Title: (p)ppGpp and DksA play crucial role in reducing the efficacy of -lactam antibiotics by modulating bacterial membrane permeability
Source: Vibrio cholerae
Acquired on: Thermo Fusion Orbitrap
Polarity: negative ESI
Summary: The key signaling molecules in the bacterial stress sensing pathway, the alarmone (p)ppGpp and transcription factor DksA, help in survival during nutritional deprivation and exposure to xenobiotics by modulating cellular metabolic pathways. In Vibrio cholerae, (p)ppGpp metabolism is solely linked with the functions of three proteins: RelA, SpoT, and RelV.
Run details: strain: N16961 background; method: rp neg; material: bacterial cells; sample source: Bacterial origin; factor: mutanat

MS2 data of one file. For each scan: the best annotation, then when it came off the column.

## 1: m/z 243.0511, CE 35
tall [over 30%] at m/z 124.0163 [C6H4O3-•] / 169.0139 [C7H5O5- loss of C3H6O2] / 243.0508 [C10H11O7- precursor].
medium [10 to 30%] at m/z 118.9659 / 123.0084 / 125.0240 [C6H5O3-] / 146.9609 / 174.9557.
short [up to 10%] at m/z 59.0134 [C2H3O2-] / 61.9879 / 78.0106 / 89.0239 / 107.0134 / 151.0034 / 168.0060.
## 2: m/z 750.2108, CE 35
tall [over 30%] at m/z 128.0348 [C5H6NO3-] / 146.9658 / 168.0273 / 297.0494 / 297.0700 / 444.1030 / 750.2092 [C30H33N9NaO13- precursor].
medium [10 to 30%] at m/z 55.0065 / 136.9968 [C3H2N2NaO3-] / 181.0858 [C10H13O3-] / 272.2261 [C18H28N2-•] / 534.3168.
## 3: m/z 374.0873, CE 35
tall [over 30%] at m/z 78.9587 [O3P-] / 96.9691 [H2O4P-] / 374.0872 [C12H17N5O7P- precursor].
medium [10 to 30%] at m/z 162.0781 [C7H8N5-].
short [up to 10%] at m/z 66.8818 / 71.0182 / 106.9343 / 229.9470 / 243.2704.
## 4: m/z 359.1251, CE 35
tall [over 30%] at m/z 77.0808 / 130.0869 [C6H12NO2-] / 166.0352 [C4H8NO6-] / 193.9917 / 243.1135 [C14H15N2O2-] / 271.1445 [C16H19N2O2- loss of C2O4] / 296.7018 / 315.1348 [C17H19N2O4- loss of CO2].
medium [10 to 30%] at m/z 61.9879 / 111.1400.
## 5: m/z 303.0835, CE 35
tall [over 30%] at m/z 125.0354 [C5H5N2O2-].
medium [10 to 30%] at m/z 101.9407 / 145.9306.
## 6: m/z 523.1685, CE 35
tall [over 30%] at m/z 128.0350 [C5H6NO3-] / 523.1676 [C22H27N4O11- precursor].
medium [10 to 30%] at m/z 146.0457 [C5H8NO4-] / 505.1586.
short [up to 10%] at m/z 102.0555 [C4H8NO2-] / 127.0508 / 136.0398 [C7H6NO2-] / 195.0766 [C9H11N2O3-] / 213.0879 [C9H13N2O4-] / 239.0670 [C10H11N2O5-] / 247.0726 / 257.0776 [C10H13N2O6-] / 275.0889 [C10H15N2O7-].
## 7: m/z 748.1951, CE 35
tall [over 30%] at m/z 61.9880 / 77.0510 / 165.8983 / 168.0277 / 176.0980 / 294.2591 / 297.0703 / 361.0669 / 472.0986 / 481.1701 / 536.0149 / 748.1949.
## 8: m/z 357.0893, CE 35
tall [over 30%] at m/z 78.9588 [O3P-] / 96.9691 [H2O4P-] / 357.0897 [C11H22N2O7PS- precursor].
medium [10 to 30%] at m/z 61.9879 / 77.1113 / 115.9830 / 116.1322 / 148.8887 / 293.9786.

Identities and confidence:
1 (243.0511): Composition C10H11O7-; not identified further. Observed at 4.8 min.
2 (750.2108): Ion C30H33N9NaO13-, likely [M+Na-2H]- of C30H35N9O13; structure open. Likely class: Carboxylic acids and derivatives. This ion alone may not settle the call. Observed at 5.3 min.
3 (374.0873): Ion C12H17N5O7P-, likely [M-H]- of C12H18N5O7P; structure open. Observed at 4.2 min.
Structure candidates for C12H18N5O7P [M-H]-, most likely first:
  CCNc1ncnc2c1ncn2C1OC(COP(=O)(O)O)C(O)C1O (in silico), p=0.14
  CN(C)c1ncnc2c1ncn2C1OC(CO)C(OP(=O)(O)O)C1O, p=0.08
  N(6),N(6)-dimethyl-AMP, CN(C)c1ncnc2c1ncn2C1OC(COP(=O)(O)O)C(O)C1O, p=0.07
  something else, p=0.71
4 (359.1251): Formula only (level 4): ion C18H19N2O6-; adduct uncertain. Observed at 7.6 min.
5 (303.0835): Composition C11H15N2O8-; not identified further. Observed at 4.5 min.
6 (523.1685): Ion C22H27N4O11-, likely [M-H]- of C22H28N4O11; structure open. Observed at 4.7 min.
Structure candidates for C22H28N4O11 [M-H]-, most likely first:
  Nc1ccc(C(=O)NC(CCC(=O)NC(CCC(=O)NC(CCC(=O)O)C(=O)O)C(=O)O)C(=O)O)cc1, p=0.49
  Nc1ccc(C(=O)NC(CCC(=O)O)C(=O)NC(CCC(=O)O)C(=O)NC(CCC(=O)O)C(=O)O)cc1, p=0.03
  something else, p=0.48
7 (748.1951): Composition C30H31N9NaO13-; not identified further. This ion alone may not settle the call. Observed at 5.6 min.
8 (357.0893): Composition C11H22N2O7PS-; not identified further. Observed at 4.9 min.
